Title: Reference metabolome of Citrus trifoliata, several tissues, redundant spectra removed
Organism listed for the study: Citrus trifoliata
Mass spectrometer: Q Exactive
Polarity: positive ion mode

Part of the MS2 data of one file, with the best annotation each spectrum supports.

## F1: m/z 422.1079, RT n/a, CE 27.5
51.0238:1 53.0395:3 57.0343:2 69.0342:9[C4H5O+] 70.0660:3 71.0496:1 73.0289:1 78.0345:18[C5H4N+] 80.0500:2 81.0341:20[C5H5O+] 84.0814:1 85.0290:9[C4H5O2+] 86.0970:2 96.0211:2 96.0448:5[C5H6NO+] 97.0289:6[C5H5O2+] 99.0444:3 106.0291:74[C6H4NO+] 107.0325:2 109.0288:13[C6H5O2+] 124.0395:100[C6H6NO2+] 125.0428:2 127.0391:9[C6H7O3+] 137.0233:48[C7H5O3+] 145.0495:1 166.0505:1 188.0372:1 196.0606:1 232.0599:1 250.0710:33[C12H12NO5+] 251.0749:2 268.0815:38[C12H14NO6+] 269.0853:2 404.0975:22[C19H18NO9+] 405.1012:2 422.1079:16[C19H20NO10+ precursor]
Call: Ion C19H20NO10+, likely [M+H]+ of C19H19NO10; structure open. (p = 0.99)

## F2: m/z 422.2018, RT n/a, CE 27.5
57.0345:6[C3H5O+] 67.0550:10[C5H7+] 69.0341:14[C4H5O+] 70.0658:17 71.0498:6[C4H7O+] 79.0548:25[C6H7+] 81.0341:11[C5H5O+] 81.0705:41[C6H9+] 83.0497:16[C5H7O+] 84.0814:6 85.0292:21[C4H5O2+] 86.0970:6 87.0083:9[C3H3O3+] 91.0548:10[C7H7+] 93.0704:39[C7H9+] 95.0861:20[C7H11+] 97.0290:9[C5H5O2+] 99.0445:8[C5H7O2+] 105.0189:9[C3H5O4+] 105.0703:8[C8H9+] 107.0861:6[C8H11+] 109.0286:10[C6H5O2+] 109.1016:6[C8H13+] 110.0605:6 119.0860:9[C9H11+] 120.0810:11 121.1014:100[C9H13+] 127.0391:13[C6H7O3+] 136.0616:15 138.0915:6 139.1117:76[C9H15O+] 145.0494:7[C6H9O4+] 162.0549:7[C9H8NO2+] 200.0914:7[C9H14NO4+] 219.0656:14[C12H11O4+] 225.1486:10[C13H21O3+]
Call: Ion C18H32NO10+, likely [M+NH4]+ of C18H28O10; structure open. (p = 0.97)

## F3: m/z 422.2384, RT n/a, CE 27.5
55.0551:12[C4H7+] 67.0551:28[C5H7+] 69.0343:26[C4H5O+] 69.0707:16[C5H9+] 70.0659:72 72.0817:17 79.0550:15[C6H7+] 81.0341:12[C5H5O+] 81.0705:39[C6H9+] 83.0498:14[C5H7O+] 84.0450:11 84.0816:28 85.0290:38[C4H5O2+] 86.0971:28 91.0547:12[C7H7+] 93.0705:21[C7H9+] 95.0497:13[C6H7O+] 95.0609:10 95.0861:100[C7H11+] 97.0289:12[C5H5O2+] 97.0653:12[C6H9O+] 105.0705:20[C8H9+] 106.0291:11 107.0859:18[C8H11+] 113.0601:39[C6H9O2+] 119.0856:14[C9H11+] 120.0811:13 123.0807:10[C8H11O+] 124.0396:18 129.1023:16 133.1009:14[C10H13+] 147.1171:16[C11H15+] 189.1275:19[C13H17O+] 195.1383:10[C12H19O2+] 207.1380:63[C13H19O2+] 225.1489:16[C13H21O3+]
Call: Composition C19H36NO9+; not identified further. (p = 0.99)

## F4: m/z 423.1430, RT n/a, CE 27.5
56.9656:3 58.9959:6[C2H3S+] 67.0550:6[C5H7+] 69.0343:7[C4H5O+] 69.0707:15[C5H9+] 69.9095:3 70.0660:4 76.0222:3 81.0340:3 84.0815:11[C5H10N+] 85.0291:11[C4H5O2+] 95.0496:3 97.0288:5[C5H5O2+] 98.9756:4 99.0446:3 101.0424:42[C5H9S+] 112.0760:3 120.0811:5[C8H10N+] 127.0212:5[C6H7OS+] 127.0392:2 129.1021:5[C6H13N2O+] 140.0707:9[C7H10NO2+] 170.0632:3 172.0428:100[C7H10NO2S+] 182.0815:3 197.0747:3 198.0590:7[C9H12NO2S+] 214.0536:9[C9H12NO3S+] 215.0851:8[C9H15N2O2S+] 244.0644:11[C10H14NO4S+] 261.0905:20[C10H17N2O4S+] 286.0752:2 303.1014:2 334.0964:6[C13H20NO7S+] 377.1378:9[C15H25N2O7S+] 423.1431:48[C16H27N2O9S+ precursor]
Call: Ion C16H27N2O9S+, likely [M+H]+ of C16H26N2O9S; structure open. (p = 0.92)

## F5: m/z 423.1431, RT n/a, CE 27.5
58.9958:7[C2H3S+] 67.0550:7[C5H7+] 69.0343:6[C4H5O+] 69.0707:18[C5H9+] 76.0222:3 81.0341:2 84.0813:3 85.0290:11[C4H5O2+] 95.0497:4 97.0289:5[C5H5O2+] 98.9758:2 99.0270:2 101.0424:41[C5H9S+] 109.0288:2 112.0758:2 116.9862:2 127.0216:5[C6H7OS+] 127.0388:2 127.0579:2 129.0367:3 140.0706:9[C7H10NO2+] 170.0627:4 172.0427:100[C7H10NO2S+] 180.0478:2 182.0816:3 197.0746:4 198.0585:6[C9H12NO2S+] 214.0533:11[C9H12NO3S+] 215.0848:6[C9H15N2O2S+] 244.0640:11[C10H14NO4S+] 261.0905:18[C10H17N2O4S+] 286.0748:2 303.1008:3 334.0951:5[C13H20NO7S+] 377.1376:11[C15H25N2O7S+] 423.1432:49[C16H27N2O9S+ precursor]
Call: Ion C16H27N2O9S+, likely [M+H]+ of C16H26N2O9S; structure open. (p = 0.93)

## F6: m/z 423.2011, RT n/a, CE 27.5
55.0551:12[C4H7+] 67.0551:59[C5H7+] 69.0343:32[C4H5O+] 69.0707:38[C5H9+] 71.0500:8[C4H7O+] 79.0549:6[C6H7+] 81.0342:33[C5H5O+] 81.0706:23[C6H9+] 83.0499:7[C5H7O+] 85.0291:11[C4H5O2+] 91.0547:9[C7H7+] 93.0705:23[C7H9+] 95.0497:6[C6H7O+] 95.0861:59[C7H11+] 97.0289:8[C5H5O2+] 97.0653:6[C6H9O+] 99.0446:15[C5H7O2+] 105.0704:7[C8H9+] 107.0859:13[C8H11+] 109.0288:24[C6H5O2+] 109.1015:100[C8H13+] 119.0857:13[C9H11+] 121.1014:6[C9H13+] 123.0806:6[C8H11O+] 123.1171:6[C9H15+] 127.0391:18[C6H7O3+] 133.1011:7[C10H13+] 135.1168:11[C10H15+] 137.0961:57[C9H13O+] 175.1483:10[C13H19+] 193.1589:12[C13H21O+] 211.1694:9[C13H23O2+] 213.0394:60[C9H9O6+] 239.1642:16[C14H23O3+] 379.0997:37 423.2018:23[C22H31O8+ precursor]
Call: Composition C22H31O8+; not identified further. (p = 0.98)

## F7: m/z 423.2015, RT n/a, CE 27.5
55.0551:12[C4H7+] 67.0551:28[C5H7+] 69.0343:22[C4H5O+] 69.0707:28[C5H9+] 71.0499:7[C4H7O+] 79.0551:8[C6H7+] 81.0342:43[C5H5O+] 81.0706:21[C6H9+] 83.0499:9[C5H7O+] 83.0863:8[C6H11+] 85.0290:31[C4H5O2+] 91.0550:7[C7H7+] 93.0704:13[C7H9+] 95.0861:33[C7H11+] 97.0289:32[C5H5O2+] 99.0446:13[C5H7O2+] 105.0703:11[C8H9+] 107.0859:14[C8H11+] 109.0288:42[C6H5O2+] 109.1016:58[C8H13+] 119.0858:22[C9H11+] 121.1015:36[C9H13+] 123.0808:13[C8H11O+] 123.1172:6[C9H15+] 127.0392:100[C6H7O3+] 133.1012:12[C10H13+] 135.1170:42[C10H15+] 137.0962:26[C9H13O+] 139.1118:25[C9H15O+] 149.1326:8[C11H17+] 175.1482:19[C13H19+] 193.1588:20[C13H21O+] 211.1696:6[C13H23O2+] 213.0393:27[C9H9O6+] 245.1534:6[C16H21O2+] 423.2027:6[C22H31O8+ precursor]
Call: Composition C22H31O8+; not identified further. (p = 0.98)

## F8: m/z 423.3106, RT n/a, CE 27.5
55.0551:10[C4H7+] 67.0551:26[C5H7+] 69.0343:5 69.0707:11[C5H9+] 79.0550:14[C6H7+] 81.0706:26[C6H9+] 83.0862:5[C6H11+] 91.0547:10[C7H7+] 93.0704:21[C7H9+] 95.0861:25[C7H11+] 97.0289:11 99.0446:8 105.0702:9[C8H9+] 107.0859:15[C8H11+] 109.0652:12 109.1016:12[C8H13+] 119.0859:13[C9H11+] 121.1014:13[C9H13+] 123.0807:44 123.1167:5[C9H15+] 127.0394:8 131.0853:5[C10H11+] 133.1014:10[C10H13+] 135.0806:7[C9H11O+] 135.1171:8[C10H15+] 145.1008:6[C11H13+] 147.1168:6[C11H15+] 149.1328:5[C11H17+] 159.1170:6[C12H15+] 161.1324:5[C12H17+] 173.1329:5[C13H17+] 179.1432:36[C12H19O+] 261.2209:4[C18H29O+] 331.2632:33[C22H35O2+] 349.2732:8 423.3113:100[C25H43O5+ precursor]
Call: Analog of MG 18:3; mass difference +70.0419, +C4H6O. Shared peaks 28, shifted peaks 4. Formula C25H42O5, [M+H]+. The formula is firmer than the structure.

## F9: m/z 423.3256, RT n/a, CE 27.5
55.0551:19[C4H7+] 67.0551:34[C5H7+] 69.0707:30[C5H9+] 79.0550:22[C6H7+] 81.0706:62[C6H9+] 91.0548:40[C7H7+] 93.0705:62[C7H9+] 95.0497:16[C6H7O+] 95.0861:80[C7H11+] 105.0704:64[C8H9+] 107.0860:79[C8H11+] 109.1016:62[C8H13+] 119.0858:100[C9H11+] 121.1015:66[C9H13+] 123.1172:24[C9H15+] 131.0858:29[C10H11+] 133.1013:61[C10H13+] 135.1168:40[C10H15+] 145.1013:53[C11H13+] 147.1169:41[C11H15+] 149.1327:16[C11H17+] 157.1009:17[C12H13+] 159.1170:45[C12H15+] 161.1327:26[C12H17+] 171.1167:20[C13H15+] 173.1326:37[C13H17+] 175.1478:27[C13H19+] 177.1637:20 185.1329:21[C14H17+] 187.1480:29[C14H19+] 189.1637:30[C14H21+] 199.1479:21[C15H19+] 201.1637:30[C15H21+] 215.1794:21 405.3116:22 423.3199:71
Call: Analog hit: enoxolone | CC1(C(=O)O)CCC2(C)CCC3(C)C(=CC(=O)C4C5(C)CCC(O)C(C)(C)C5CCC43C)C2C1 | [M+H-H2O]+ | delta -30.0106 | -CH2O. (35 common, 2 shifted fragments) Ion formula C29H43O2+. Treat the relationship as a lead only.

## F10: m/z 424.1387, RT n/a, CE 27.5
79.0550:7[C6H7+] 81.0707:6[C6H9+] 83.0497:6[C5H7O+] 85.0656:10[C5H9O+] 92.0501:14[C6H6N+] 95.0498:6[C6H7O+] 105.0702:6[C8H9+] 106.0655:10[C7H8N+] 119.0860:5[C9H11+] 120.0446:71[C7H6NO+] 132.0445:39[C8H6NO+] 134.0602:14[C8H8NO+] 145.1014:9[C11H13+] 146.0600:14[C9H8NO+] 148.0393:27[C8H6NO2+] 154.0864:6[C8H12NO2+] 160.0394:31[C9H6NO2+] 162.0551:88[C9H8NO2+] 163.0390:6[C9H7O3+] 174.0551:17[C10H8NO2+] 178.0262:30[C9H6O4+•] 186.0913:21[C12H12NO+] 189.0551:7[C11H9O3+] 193.0496:100[C10H9O4+] 194.1180:8[C11H16NO2+] 196.0759:10[C13H10NO+] 214.0862:60[C13H12NO2+] 247.0966:27[C14H15O4+] 256.1905:8 257.0811:6[C15H13O4+] 263.0916:9[C14H15O5+] 314.2107:6 388.1178:28[C23H18NO5+] 406.1288:12[C23H20NO6+] 406.2737:10 424.1390:5[C23H22NO7+ precursor]
Call: Tentative composition C23H22NO7+. (p = 0.57)

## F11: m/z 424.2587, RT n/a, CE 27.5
53.0393:2 55.0550:2 67.0551:2 69.0707:2 70.0660:6[C4H8N+] 71.0500:2 72.0816:9[C4H10N+] 81.0706:2 84.0814:5[C5H10N+] 93.0705:2 95.0498:6[C6H7O+] 95.0862:2 100.0762:2 100.1126:2 105.0339:100[C7H5O+] 105.0701:2 106.0375:2 109.1016:2 112.1126:5[C7H14N+] 119.0856:1 134.0601:4[C8H8NO+] 142.1228:12[C8H16NO+] 161.1074:16[C10H13N2+] 162.0914:96[C10H12NO+] 163.0952:2 199.1806:3 211.1334:1 224.1650:4 233.1649:37[C14H21N2O+] 252.1596:2 270.1701:11 302.2228:40[C18H28N3O+] 303.2028:3 337.1909:2 354.2174:4[C21H28N3O2+] 424.2589:10[C25H34N3O3+ precursor]
Call: Ion C25H34N3O3+, likely [M+H]+ of C25H33N3O3; structure open. Class: Benzene and substituted derivatives. (p = 0.97)

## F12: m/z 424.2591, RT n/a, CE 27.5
67.0550:1 69.0707:1 70.0659:1 72.0816:1 79.0551:1 81.0706:2 84.0816:2 91.0547:2 93.0704:1 95.0498:2 95.0861:2 105.0339:100[C7H5O+] 105.0702:1 106.0373:1 107.0861:2 109.1015:1 112.1123:2 119.0858:1 121.1015:1 134.0602:7[C8H8NO+] 161.1075:7[C10H13N2+] 162.0914:91[C10H12NO+] 163.0950:2 175.1230:2 176.1071:10[C11H14NO+] 233.1649:27[C14H21N2O+] 302.2223:4 303.2068:4 336.2070:33[C21H26N3O+] 337.2085:1 354.2176:26[C21H28N3O2+] 355.2217:1 424.2586:5[C25H34N3O3+ precursor]
Call: Ion C25H34N3O3+, likely [M+H]+ of C25H33N3O3; structure open. Class: Benzene and substituted derivatives. (p = 0.98)

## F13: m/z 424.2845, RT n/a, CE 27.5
67.0551:11[C5H7+] 68.0503:9[C4H6N+] 69.0708:8[C5H9+] 70.0659:26[C4H8N+] 79.0549:13[C6H7+] 81.0706:16[C6H9+] 91.0549:16[C7H7+] 93.0704:19[C7H9+] 95.0861:15[C7H11+] 100.0762:13[C5H10NO+] 105.0704:41[C8H9+] 107.0860:22[C8H11+] 108.0813:8[C7H10N+] 109.1017:10[C8H13+] 117.0702:10[C9H9+] 119.0858:30[C9H11+] 121.1016:9[C9H13+] 128.0709:17[C6H10NO2+] 131.0859:21[C10H11+] 133.1013:17[C10H13+] 142.0870:8[C7H12NO2+] 143.0857:13[C11H11+] 145.1012:23[C11H13+] 147.1171:9[C11H15+] 154.0865:30[C8H12NO2+] 157.1014:15[C12H13+] 159.1170:8[C12H15+] 168.1029:8[C9H14NO2+] 169.1013:8[C13H13+] 171.1175:8[C13H15+] 173.1329:14[C13H17+] 194.1189:15 314.2116:7[C20H28NO2+] 332.2221:100[C20H30NO3+] 406.2731:7 424.2838:79[C27H38NO3+ precursor]
Call: Composition C27H38NO3+; not identified further. (p = 0.99)

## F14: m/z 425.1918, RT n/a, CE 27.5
53.0394:1 55.0549:2 57.0345:2 69.0343:5[C4H5O+] 70.0659:6[C4H8N+] 71.0499:2 72.0816:2 81.0343:3[C5H5O+] 81.0704:1 83.0497:2 84.0816:2 85.0291:4[C4H5O2+] 86.0971:3 91.0547:2 93.0704:1 97.0287:1 99.0445:7[C5H7O2+] 103.0394:2 109.0288:2 117.0549:2 120.0812:3 121.0286:2 127.0393:3[C6H7O3+] 146.0837:2 147.0917:69[C9H11N2+] 159.0917:3 161.1077:1 189.1026:5[C11H13N2O+] 219.1130:2 245.1286:3 263.1394:3[C14H19N2O3+] 281.1495:7[C14H21N2O4+] 323.1602:6[C16H23N2O5+] 363.1916:9[C19H27N2O5+] 365.1709:17[C18H25N2O6+] 425.1918:100[C20H29N2O8+ precursor]
Call: Ion C20H29N2O8+, likely [M+H]+ of C20H28N2O8; structure open. Class: Benzimidazoles. (p = 0.97)

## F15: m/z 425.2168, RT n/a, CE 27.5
53.0394:8[C4H5+] 55.0187:2 55.0551:15[C4H7+] 57.0343:6[C3H5O+] 57.0708:5[C4H9+] 61.0292:2 67.0550:3 68.9978:4 69.0343:15[C4H5O+] 69.0707:60[C5H9+] 71.0499:7[C4H7O+] 81.0342:43[C5H5O+] 81.0705:7[C6H9+] 83.0500:4 83.0863:3 85.0290:36[C4H5O2+] 93.0704:4[C7H9+] 95.0860:7[C7H11+] 97.0288:8[C5H5O2+] 97.0653:3 97.1017:8[C7H13+] 99.0445:16[C5H7O2+] 107.0858:3 109.0288:43[C6H5O2+] 109.1016:3 111.0810:4 111.1171:9[C8H15+] 121.1016:6[C9H13+] 125.0964:4 127.0391:100[C6H7O3+] 128.0427:2 139.1118:10[C9H15O+] 145.0495:6[C6H9O4+] 177.1640:4 195.1743:8[C13H23O+] 213.0392:24[C9H9O6+]
Call: Composition C22H33O8+; not identified further. (p = 0.98)

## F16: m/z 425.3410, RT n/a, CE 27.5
55.0551:7[C4H7+] 67.0550:25[C5H7+] 69.0706:15[C5H9+] 79.0549:11[C6H7+] 81.0705:67[C6H9+] 83.0863:9[C6H11+] 91.0548:13[C7H7+] 93.0704:27[C7H9+] 95.0860:100[C7H11+] 105.0703:21[C8H9+] 107.0859:41[C8H11+] 109.1015:36[C8H13+] 113.0963:13[C7H13O+] 119.0858:27[C9H11+] 121.1013:33[C9H13+] 123.1170:23[C9H15+] 131.0858:8[C10H11+] 133.1012:26[C10H13+] 135.1169:22[C10H15+] 137.1325:43[C10H17+] 145.1013:13[C11H13+] 147.1169:19[C11H15+] 149.1326:13[C11H17+] 159.1169:16[C12H15+] 161.1326:14[C12H17+] 173.1324:11[C13H17+] 175.1483:12[C13H19+] 177.1633:9[C13H21+] 187.1479:14[C14H19+] 189.1640:12[C14H21+] 201.1636:11[C15H21+] 203.1795:8[C15H23+] 215.1789:10[C16H23+] 217.1957:10[C16H25+] 367.3361:10[C27H43+] 407.3279:16
Call: Composition C29H45O2+; not identified further. Class: Prenol lipids. (p = 0.90)

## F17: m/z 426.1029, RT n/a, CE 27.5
69.0343:3 70.0659:1 81.0342:3 85.0290:4 87.0082:2 97.0288:2 99.0446:1 109.0288:2 127.0391:3 132.0445:5[C8H6NO+] 159.0293:1 166.0865:1 178.0499:100[C9H8NO3+] 179.0535:2
Call: Composition C18H20NO11+; not identified further. Class: Organooxygen compounds. (p = 0.99)

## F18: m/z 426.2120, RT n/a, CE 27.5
55.0550:3 67.0549:2 69.0343:2 70.0658:3 79.0549:2 81.0341:2 81.0705:4[C6H9+] 82.0658:21[C5H8N+] 84.0813:1 85.0287:1 91.0547:1 93.0704:1 95.0131:2 95.0497:5[C6H7O+] 96.0813:3 109.0652:5[C7H9O+] 124.0759:13[C7H10NO+] 125.0962:1 128.0707:82[C6H10NO2+] 129.0747:2 137.0595:3 139.0754:2 142.0863:42[C7H12NO2+] 143.0895:1 143.1065:1 150.0775:20 165.0548:6[C9H9O3+] 188.0918:100[C8H14NO4+] 189.0955:3 295.1151:4 364.2113:1 408.2016:1 426.2128:29[C21H32NO8+ precursor]
Call: Tentative composition C21H32NO8+. (p = 0.51)
